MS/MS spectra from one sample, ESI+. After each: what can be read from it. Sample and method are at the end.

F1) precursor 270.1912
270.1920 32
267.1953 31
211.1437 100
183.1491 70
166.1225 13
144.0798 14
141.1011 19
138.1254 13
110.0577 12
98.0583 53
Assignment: Ion C12H24N5O2+, likely [M+H]+ of C12H23N5O2; structure open. (p = 0.96). Observed at 1.6 min.
Candidates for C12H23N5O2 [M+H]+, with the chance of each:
  cyclo(L-Leu-Arg), CC(C)CC1NC(=O)C(CCCNC(=N)N)NC1=O 0.49
  CCC(C)C1NC(=O)C(CCCNC(=N)N)NC1=O (in silico) 0.07
  something else 0.44
Peaks:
  98.0583: C5H8NO+
  138.1254: C9H16N+
  141.1011: C7H13N2O+
  144.0798: C10H10N+
  166.1225: C10H16NO+
  183.1491: C10H19N2O+
  211.1437: C11H19N2O2+
  270.1920: C12H24N5O2+ (precursor)

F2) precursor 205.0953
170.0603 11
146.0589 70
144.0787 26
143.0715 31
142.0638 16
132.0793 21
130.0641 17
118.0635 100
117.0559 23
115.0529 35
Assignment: Neutral formula C11H12N2O2 ([M+H]+); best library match Tryptophan, SMILES NC(Cc1c[nH]c2ccccc12)C(=O)O. No standard was run, so an isomer is possible. Observed at 1.7 min.
Peaks:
  115.0529: C9H7+
  118.0635: C8H8N+
  130.0641: C9H8N+ indolylmethyl (quinolinium)
  132.0793: C9H10N+
  142.0638: C10H8N+
  144.0787: C10H10N+
  146.0589: C9H8NO+
  170.0603: C11H8NO+

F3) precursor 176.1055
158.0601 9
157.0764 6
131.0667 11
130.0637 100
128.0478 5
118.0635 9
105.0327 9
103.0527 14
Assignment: Ion formula C11H14NO+; adduct and structure open. (p = 0.99). Observed at 1.7 min.
Peaks:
  103.0527: C8H7+
  105.0327: C7H5O+
  118.0635: C8H8N+
  128.0478: C9H6N+
  130.0637: C9H8N+

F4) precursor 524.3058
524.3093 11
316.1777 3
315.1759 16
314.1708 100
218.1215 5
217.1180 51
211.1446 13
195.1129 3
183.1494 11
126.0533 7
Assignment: Ion C25H42N5O7+, likely [M+H]+ of C25H41N5O7; structure open. (p = 0.98). Observed at 3.5 min.
Candidates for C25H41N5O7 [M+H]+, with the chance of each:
  CCC(C)C(NC(=O)C1CCCN1)C(=O)N1CCCC1C(=O)N1CCCC1C(=O)NC(C(=O)O)C(C)O (in silico) 0.16
  CC(C)CC(NC(=O)C1CCCN1)C(=O)N1CCCC1C(=O)N1CCCC1C(=O)NC(C(=O)O)C(C)O (in silico) 0.08
  something else 0.76
Peaks:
  126.0533: C6H8NO2+
  183.1494: C10H19N2O+
  211.1446: C16H19+

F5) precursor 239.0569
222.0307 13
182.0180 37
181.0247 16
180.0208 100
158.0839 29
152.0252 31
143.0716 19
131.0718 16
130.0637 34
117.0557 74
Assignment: Ion C11H12ClN2O2+, likely [M+H]+ of C11H11ClN2O2; structure open. (p = 1.00). Observed at 4.0 min.
Candidates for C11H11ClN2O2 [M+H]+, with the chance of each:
  NC(Cc1c[nH]c2cc(Cl)ccc12)C(=O)O 0.13
  NC(Cc1c[nH]c2c(Cl)cccc12)C(=O)O 0.11
  2-amino-3-(4-chloro-1H-indol-3-yl)propanoic acid, NC(Cc1c[nH]c2cccc(Cl)c12)C(=O)O 0.05
  something else 0.71
Peaks:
  130.0637: C9H8N+
  152.0252: C8H7ClN+
  180.0208: C9H7ClNO+
  222.0307: C11H9ClNO2+

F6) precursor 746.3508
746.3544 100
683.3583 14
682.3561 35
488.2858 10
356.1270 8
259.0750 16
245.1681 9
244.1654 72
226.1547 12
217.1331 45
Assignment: Ion C35H52N7O9S+, likely [M+H]+ of C35H51N7O9S; structure open. Likely class: Polypeptides. (p = 0.96). Observed at 4.1 min.
Candidates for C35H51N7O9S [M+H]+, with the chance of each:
  CS(=O)CCC(NC(=O)C1CCC(=O)N1)C(=O)N1CCCC1C(=O)NC(Cc1ccccc1)C(=O)N1CCCC1C(=O)NC(CCCCN)C(=O)O (in silico) 0.20
  something else 0.80

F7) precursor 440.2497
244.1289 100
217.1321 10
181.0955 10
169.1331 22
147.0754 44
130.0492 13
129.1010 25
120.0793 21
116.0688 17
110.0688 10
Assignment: Ion C20H34N5O6+, likely [M+H]+ of C20H33N5O6; structure open. (p = 0.91). Observed at 4.5 min.
Candidates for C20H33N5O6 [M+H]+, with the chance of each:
  CC(C)C(NC(=O)C1CCCN1)C(=O)N1CCCC1C(=O)NC(CCC(N)=O)C(=O)O (in silico) 0.21
  something else 0.79
Peaks:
  110.0688: C5H8N3+
  116.0688: C5H10NO2+
  120.0793: C8H10N+
  129.1010: C6H13N2O+
  130.0492: C5H8NO3+
  147.0754: C5H11N2O3+
  169.1331: C9H17N2O+
  181.0955: C9H13N2O2+
  217.1321: C13H17N2O+

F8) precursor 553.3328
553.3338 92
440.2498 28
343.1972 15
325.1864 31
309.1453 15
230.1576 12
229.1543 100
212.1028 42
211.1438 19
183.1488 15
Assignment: Ion C26H45N6O7+, likely [M+H]+ of C26H44N6O7; structure open. (p = 1.00). Observed at 4.6 min.
Peaks:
  183.1488: C10H19N2O+
  309.1453: C9H21N6O6+
  325.1864: C15H25N4O4+
  553.3338: C26H45N6O7+ (precursor)

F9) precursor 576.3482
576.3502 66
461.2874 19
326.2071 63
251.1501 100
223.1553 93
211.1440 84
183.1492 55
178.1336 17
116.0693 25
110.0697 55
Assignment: Ion C28H46N7O6+, likely [M+H]+ of C28H45N7O6; structure open. Likely class: Polypeptides. (p = 1.00). Observed at 4.7 min.
Candidates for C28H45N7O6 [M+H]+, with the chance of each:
  CC(C)CC(NC(=O)C1CCCN1C(=O)C(CC(C)C)NC(=O)C(N)Cc1cnc[nH]1)C(=O)N1CCCC1C(=O)O 0.13
  CCC(C)C(NC(=O)C1CCCN1C(=O)C(NC(=O)C(N)Cc1cnc[nH]1)C(C)CC)C(=O)N1CCCC1C(=O)O (in silico) 0.04
  CCC(C)C(NC(=O)C(N)Cc1cnc[nH]1)C(=O)N1CCCC1C(=O)NC(CC(C)C)C(=O)N1CCCC1C(=O)O (in silico) 0.03
  something else 0.80
Peaks:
  110.0697: C5H8N3+
  116.0693: C5H10NO2+
  183.1492: C10H19N2O+
  576.3502: C28H46N7O6+ (precursor)

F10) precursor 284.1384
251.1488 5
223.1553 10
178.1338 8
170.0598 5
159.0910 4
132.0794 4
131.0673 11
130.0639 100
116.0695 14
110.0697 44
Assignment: [M+H]+ of C16H17N3O2. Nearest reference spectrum cyclo(L-Trp-L-Pro), O=C1NC(Cc2c[nH]c3ccccc23)C(=O)N2CCCC12; the fit is partial, so an isomer is as likely. Observed at 4.8 min.
Peaks:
  130.0639: C9H8N+
  132.0794: C9H10N+
  159.0910: C10H11N2+
  170.0598: C11H8NO+

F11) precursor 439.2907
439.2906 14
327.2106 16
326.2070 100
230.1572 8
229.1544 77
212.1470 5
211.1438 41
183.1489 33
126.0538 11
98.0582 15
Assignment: Ion C22H39N4O5+, likely [M+H]+ of C22H38N4O5; structure open. (p = 0.99). Observed at 4.8 min.
Candidates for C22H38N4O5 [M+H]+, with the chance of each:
  CC(C)CC(N)C(=O)N1CCCC1C(=O)N1CCCC1C(=O)NC(CC(C)C)C(=O)O 0.09
  CCC(C)C(N)C(=O)N1CCCC1C(=O)N1CCCC1C(=O)NC(CC(C)C)C(=O)O (in silico) 0.07
  CCC(C)C(NC(=O)C1CCCN1C(=O)C1CCCN1C(=O)C(N)CC(C)C)C(=O)O (in silico) 0.04
  CCC(C)C(N)C(=O)N1CCCC1C(=O)N1CCCC1C(=O)NC(C(=O)O)C(C)CC (in silico) 0.04
  something else 0.76
Peaks:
  98.0582: C5H8NO+
  126.0538: C6H8NO2+
  183.1489: C10H19N2O+
  439.2906: C22H39N4O5+ (precursor)

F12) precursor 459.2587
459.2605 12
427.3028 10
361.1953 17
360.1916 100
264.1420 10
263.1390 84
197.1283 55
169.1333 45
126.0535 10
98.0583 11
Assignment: Ion C24H35N4O5+, likely [M+H]+ of C24H34N4O5; structure open. (p = 0.99). Observed at 4.8 min.
Candidates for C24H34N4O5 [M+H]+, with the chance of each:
  CC(C)C(N)C(=O)N1CCCC1C(=O)N1CCCC1C(=O)NC(Cc1ccccc1)C(=O)O (in silico) 0.23
  something else 0.77
Peaks:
  98.0583: C5H8NO+
  126.0535: C6H8NO2+
  169.1333: C9H17N2O+
  197.1283: C10H17N2O2+
  459.2605: C24H35N4O5+ (precursor)

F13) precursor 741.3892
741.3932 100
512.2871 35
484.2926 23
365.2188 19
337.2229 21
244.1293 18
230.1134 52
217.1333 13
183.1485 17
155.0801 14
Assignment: Ion C36H53N8O9+, likely [M+H]+ of C36H52N8O9; structure open. (p = 0.98). Observed at 4.9 min.
Candidates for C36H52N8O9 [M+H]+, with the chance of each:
  CCC(C)C(NC(=O)C1CCCN1C(=O)CNC(=O)C1CCCN1C(=O)C(N)Cc1ccccc1)C(=O)N1CCCC1C(=O)NC(CC(N)=O)C(=O)O 0.48
  something else 0.52
Peaks:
  155.0801: C7H11N2O2+
  183.1485: C10H19N2O+
  217.1333: C13H17N2O+
  741.3932: C36H53N8O9+ (precursor)

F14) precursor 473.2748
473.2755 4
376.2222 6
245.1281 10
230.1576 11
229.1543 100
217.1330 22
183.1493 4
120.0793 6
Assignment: Ion C25H37N4O5+, likely [M+H]+ of C25H36N4O5; structure open. (p = 1.00). Observed at 5.3 min.
Candidates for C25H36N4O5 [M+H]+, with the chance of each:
  CCC(C)C(NC(=O)C1CCCN1C(=O)C(Cc1ccccc1)NC(=O)C1CCCN1)C(=O)O (in silico) 0.19
  CC(C)CC(NC(=O)C1CCCN1C(=O)C(Cc1ccccc1)NC(=O)C1CCCN1)C(=O)O (in silico) 0.03
  something else 0.78
Peaks:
  120.0793: C8H10N+
  217.1330: C13H17N2O+
  473.2755: C25H37N4O5+ (precursor)

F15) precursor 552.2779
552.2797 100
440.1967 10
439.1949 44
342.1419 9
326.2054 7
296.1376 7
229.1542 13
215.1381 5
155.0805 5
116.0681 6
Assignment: Ion C27H39N5NaO6+, likely [M+Na]+ of C27H39N5O6; structure open. (p = 0.91). Observed at 5.5 min.
Candidates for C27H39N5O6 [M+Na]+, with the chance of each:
  CCC(C)C(NC(=O)C1CCCN1C(=O)C(Cc1ccccc1)NC(=O)C1CCCN1C(=O)CN)C(=O)O 0.11
  CC(C)CC(NC(=O)C1CCCN1C(=O)C(Cc1ccccc1)NC(=O)C1CCCN1C(=O)CN)C(=O)O 0.05
  something else 0.84

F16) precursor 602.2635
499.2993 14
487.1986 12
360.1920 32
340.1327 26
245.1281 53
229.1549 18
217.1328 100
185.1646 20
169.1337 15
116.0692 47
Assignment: Ion C29H40N5O7S+, likely [M+H]+ of C29H39N5O7S; structure open. Likely class: Polypeptides. (p = 0.94). Observed at 5.8 min.
Candidates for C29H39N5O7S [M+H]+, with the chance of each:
  CSCCC(NC(=O)C1CCC(=O)N1)C(=O)N1CCCC1C(=O)NC(Cc1ccccc1)C(=O)N1CCCC1C(=O)O (in silico) 0.21
  something else 0.79
Peaks:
  116.0692: C5H10NO2+
  169.1337: C9H17N2O+
  185.1646: C10H21N2O+
  487.1986: C24H31N4O5S+

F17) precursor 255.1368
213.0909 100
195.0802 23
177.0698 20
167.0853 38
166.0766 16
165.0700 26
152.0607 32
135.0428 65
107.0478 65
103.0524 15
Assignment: Formula only (level 4): ion C17H19O2+; adduct uncertain. Observed at 6.4 min.
Peaks:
  103.0524: C8H7+
  107.0478: C7H7O+
  135.0428: C8H7O2+
  165.0700: C13H9+
  167.0853: C13H11+
  177.0698: C14H9+
  195.0802: C14H11O+
  213.0909: C14H13O2+

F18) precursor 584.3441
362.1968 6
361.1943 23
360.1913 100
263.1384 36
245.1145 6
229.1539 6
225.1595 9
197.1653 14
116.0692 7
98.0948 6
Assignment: Ion C31H46N5O6+, likely [M+H]+ of C31H45N5O6; structure open. (p = 0.93). Observed at 6.6 min.
Peaks:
  98.0948: C6H12N+
  116.0692: C5H10NO2+
  245.1145: C15H17O3+

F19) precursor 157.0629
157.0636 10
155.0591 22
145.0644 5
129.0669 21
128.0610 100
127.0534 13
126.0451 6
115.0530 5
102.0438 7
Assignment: Ion formula C11H9O+; adduct and structure open. (p = 1.00). Observed at 7.2 min.
Peaks:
  115.0530: C9H7+
  127.0534: C10H7+

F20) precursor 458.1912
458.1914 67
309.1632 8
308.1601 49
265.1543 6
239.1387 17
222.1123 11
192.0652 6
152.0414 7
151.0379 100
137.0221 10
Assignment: Ion C23H28N3O7+, likely [M+H]+ of C23H27N3O7; structure open. (p = 0.94). Observed at 7.2 min.
Candidates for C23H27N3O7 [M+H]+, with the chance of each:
  COc1cccc(C(=O)NCCCCNC(=O)C2N=C(c3cccc(O)c3O)OC2C)c1O (in silico) 0.11
  something else 0.89
Peaks:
  137.0221: C7H5O3+
  151.0379: C8H7O3+
  192.0652: C10H10NO3+
  222.1123: C12H16NO3+
  458.1914: C23H28N3O7+ (precursor)

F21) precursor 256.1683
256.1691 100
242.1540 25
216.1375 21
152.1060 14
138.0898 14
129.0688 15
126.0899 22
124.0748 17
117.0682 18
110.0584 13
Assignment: Ion formula C17H22NO+; adduct and structure open. (p = 1.00). Observed at 7.3 min.
Peaks:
  110.0584: C6H8NO+
  117.0682: C9H9+
  124.0748: C7H10NO+
  126.0899: C7H12NO+
  129.0688: C10H9+
  138.0898: C8H12NO+
  152.1060: C9H14NO+
  216.1375: C14H18NO+
  242.1540: C16H20NO+
  256.1691: C17H22NO+ (precursor)

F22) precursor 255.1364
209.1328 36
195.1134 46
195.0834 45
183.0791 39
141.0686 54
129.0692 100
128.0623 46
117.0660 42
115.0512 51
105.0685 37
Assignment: Ion formula C17H19O2+; adduct and structure open. (p = 1.00). Observed at 7.4 min.
Peaks:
  105.0685: C8H9+
  129.0692: C10H9+
  141.0686: C11H9+
  183.0791: C13H11O+
  195.1134: C15H15+
  209.1328: C16H17+

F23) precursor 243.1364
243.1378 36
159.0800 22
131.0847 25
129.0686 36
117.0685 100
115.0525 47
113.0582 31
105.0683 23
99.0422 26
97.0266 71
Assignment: Ion formula C16H19O2+; adduct and structure open. (p = 0.99). Observed at 7.6 min.
Peaks:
  97.0266: C5H5O2+
  99.0422: C5H7O2+
  105.0683: C8H9+
  113.0582: C6H9O2+
  115.0525: C9H7+
  117.0685: C9H9+
  129.0686: C10H9+
  131.0847: C10H11+
  159.0800: C11H11O+
  243.1378: C16H19O2+ (precursor)

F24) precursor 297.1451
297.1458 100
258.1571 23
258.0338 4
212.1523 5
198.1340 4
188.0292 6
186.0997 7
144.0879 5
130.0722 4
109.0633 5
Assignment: Ion formula C17H22NaO3+; adduct and structure open. Another ion of the same compound would help confirm this. (p = 0.96). Observed at 7.6 min.
Peaks:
  109.0633: C7H9O+
  297.1458: C17H22NaO3+ (precursor)

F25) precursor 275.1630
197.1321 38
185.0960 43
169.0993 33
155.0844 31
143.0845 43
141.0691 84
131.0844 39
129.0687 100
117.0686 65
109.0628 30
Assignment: Ion formula C17H23O3+; adduct and structure open. (p = 1.00). Observed at 7.7 min.
Peaks:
  109.0628: C7H9O+
  117.0686: C9H9+
  129.0687: C10H9+
  131.0844: C10H11+
  141.0691: C11H9+
  143.0845: C11H11+
  155.0844: C12H11+
  169.0993: C13H13+
  185.0960: C13H13O+
  197.1321: C15H17+

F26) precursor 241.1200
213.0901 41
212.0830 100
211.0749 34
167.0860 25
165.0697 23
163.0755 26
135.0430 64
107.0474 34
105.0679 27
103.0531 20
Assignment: Level 4: C16H17O2+. Observed at 7.9 min.
Peaks:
  103.0531: C8H7+
  105.0679: C8H9+
  107.0474: C7H7O+
  135.0430: C8H7O2+
  163.0755: C10H11O2+
  165.0697: C13H9+
  211.0749: C14H11O2+
  213.0901: C14H13O2+

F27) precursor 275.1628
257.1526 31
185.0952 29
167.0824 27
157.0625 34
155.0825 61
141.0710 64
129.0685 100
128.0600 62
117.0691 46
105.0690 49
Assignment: Ion formula C17H23O3+; adduct and structure open. (p = 1.00). Observed at 8.0 min.
Peaks:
  105.0690: C8H9+
  117.0691: C9H9+
  129.0685: C10H9+
  155.0825: C12H11+
  157.0625: C11H9O+
  185.0952: C13H13O+
  257.1526: C17H21O2+

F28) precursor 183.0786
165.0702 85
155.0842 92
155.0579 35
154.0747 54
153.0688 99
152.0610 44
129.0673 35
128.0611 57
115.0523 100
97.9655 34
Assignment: Ion formula C13H11O+; adduct and structure open. (p = 0.99). Observed at 8.1 min.
Peaks:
  115.0523: C9H7+
  129.0673: C10H9+
  153.0688: C12H9+
  155.0842: C12H11+

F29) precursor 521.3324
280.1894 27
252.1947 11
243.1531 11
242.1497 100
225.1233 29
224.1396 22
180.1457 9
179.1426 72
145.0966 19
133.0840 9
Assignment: Lipid *N=C(C(=O)NC1CC(O)CCNC(=O)C=CC(C)NC1=O)C(C)O with * = one 12:1 acyl chain (C27H44N4O6, [M+H]+), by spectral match. Observed at 8.1 min.
Peaks:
  145.0966: C6H13N2O2+
  179.1426: C12H19O+
  252.1947: C15H26NO2+
  280.1894: C16H26NO3+

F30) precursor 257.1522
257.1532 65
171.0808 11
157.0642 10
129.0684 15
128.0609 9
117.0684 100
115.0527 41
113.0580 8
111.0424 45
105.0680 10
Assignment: Tentative composition C17H21O2+. Another ion of the same compound would help confirm this. (p = 0.70). Observed at 8.2 min.
Peaks:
  105.0680: C8H9+
  111.0424: C6H7O2+
  113.0580: C6H9O2+
  115.0527: C9H7+
  117.0684: C9H9+
  129.0684: C10H9+
  157.0642: C11H9O+
  171.0808: C12H11O+
  257.1532: C17H21O2+ (precursor)

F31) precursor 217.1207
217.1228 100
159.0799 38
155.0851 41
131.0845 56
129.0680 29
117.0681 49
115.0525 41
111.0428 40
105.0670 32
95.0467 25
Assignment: Ion formula C14H17O2+; adduct and structure open. (p = 0.99). Observed at 8.3 min.
Peaks:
  95.0467: C6H7O+
  105.0670: C8H9+
  111.0428: C6H7O2+
  115.0525: C9H7+
  117.0681: C9H9+
  129.0680: C10H9+
  131.0845: C10H11+
  155.0851: C12H11+
  159.0799: C11H11O+
  217.1228: C14H17O2+ (precursor)

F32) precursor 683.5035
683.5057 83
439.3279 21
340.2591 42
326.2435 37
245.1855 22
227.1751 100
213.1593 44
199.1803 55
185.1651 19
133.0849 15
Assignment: Ion C35H67N6O7+, likely [M+H]+ of C35H66N6O7; structure open. (p = 0.99). Observed at 8.5 min.
Peaks:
  185.1651: C10H21N2O+
  199.1803: C11H23N2O+
  439.3279: C23H43N4O4+
  683.5057: C35H67N6O7+ (precursor)

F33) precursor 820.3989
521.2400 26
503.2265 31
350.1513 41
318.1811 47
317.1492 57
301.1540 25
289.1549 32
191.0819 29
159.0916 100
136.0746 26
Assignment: Ion C45H54N7O8+, likely [M+H]+ of C45H53N7O8; structure open. (p = 0.93). Observed at 8.5 min.
Peaks:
  136.0746: C8H10NO+
  159.0916: C10H11N2+
  191.0819: C15H11+

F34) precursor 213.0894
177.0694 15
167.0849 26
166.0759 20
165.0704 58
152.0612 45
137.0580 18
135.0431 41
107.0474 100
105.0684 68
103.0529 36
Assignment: Ion formula C14H13O2+; adduct and structure open. (p = 0.92). Observed at 8.6 min.
Peaks:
  103.0529: C8H7+
  105.0684: C8H9+
  107.0474: C7H7O+
  135.0431: C8H7O2+
  137.0580: C8H9O2+
  167.0849: C13H11+
  177.0694: C14H9+

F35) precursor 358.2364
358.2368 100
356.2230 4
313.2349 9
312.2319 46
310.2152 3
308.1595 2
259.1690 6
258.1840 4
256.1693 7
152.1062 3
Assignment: Ion C22H32NO3+, likely [M+H]+ of C22H31NO3; structure open. (p = 0.86). Observed at 8.7 min.
Peaks:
  152.1062: C9H14NO+
  256.1693: C17H22NO+
  258.1840: C17H24NO+
  259.1690: C17H23O2+
  310.2152: C21H28NO+
  312.2319: C21H30NO+
  358.2368: C22H32NO3+ (precursor)

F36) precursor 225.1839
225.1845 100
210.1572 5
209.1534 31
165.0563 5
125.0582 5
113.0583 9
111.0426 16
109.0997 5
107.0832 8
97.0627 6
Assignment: Ion formula C14H25O2+; adduct and structure open. (p = 0.90). Observed at 8.7 min.
Peaks:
  97.0627: C6H9O+
  107.0832: C8H11+
  109.0997: C8H13+
  111.0426: C6H7O2+
  113.0583: C6H9O2+
  125.0582: C7H9O2+
  209.1534: C13H21O2+
  225.1845: C14H25O2+ (precursor)

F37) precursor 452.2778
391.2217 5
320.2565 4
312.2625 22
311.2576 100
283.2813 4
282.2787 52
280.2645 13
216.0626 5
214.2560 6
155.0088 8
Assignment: LPE 16:1, C21H42NO7P, [M+H]+; lysophosphatidylethanolamine by its class-specific fragments. The chain is known only by its carbons and double bonds. Observed at 9.6 min.
Peaks:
  155.0088: C3H8O5P+
  282.2787: C18H36NO+
  311.2576: C19H35O3+
  391.2217: C19H36O6P+

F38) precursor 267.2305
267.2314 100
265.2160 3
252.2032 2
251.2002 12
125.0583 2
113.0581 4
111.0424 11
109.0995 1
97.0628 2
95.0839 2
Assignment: Ion C17H31O2+, likely [M+H]+ of C17H30O2; structure open. (p = 0.97). Observed at 10.5 min.
Peaks:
  95.0839: C7H11+
  97.0628: C6H9O+
  109.0995: C8H13+
  111.0424: C6H7O2+
  113.0581: C6H9O2+
  125.0583: C7H9O2+
  251.2002: C16H27O2+
  267.2314: C17H31O2+ (precursor)

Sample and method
Organism or sample type: Photorhabdus
Instrument: impact
Preparation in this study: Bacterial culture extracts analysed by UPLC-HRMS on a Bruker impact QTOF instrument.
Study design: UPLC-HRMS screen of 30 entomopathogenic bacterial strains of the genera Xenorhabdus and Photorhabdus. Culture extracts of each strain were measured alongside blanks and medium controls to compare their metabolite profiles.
Title: Xenorhabdus Photorhabdus GoetheUni
Tags: Xenorhabdus, Photorhabus
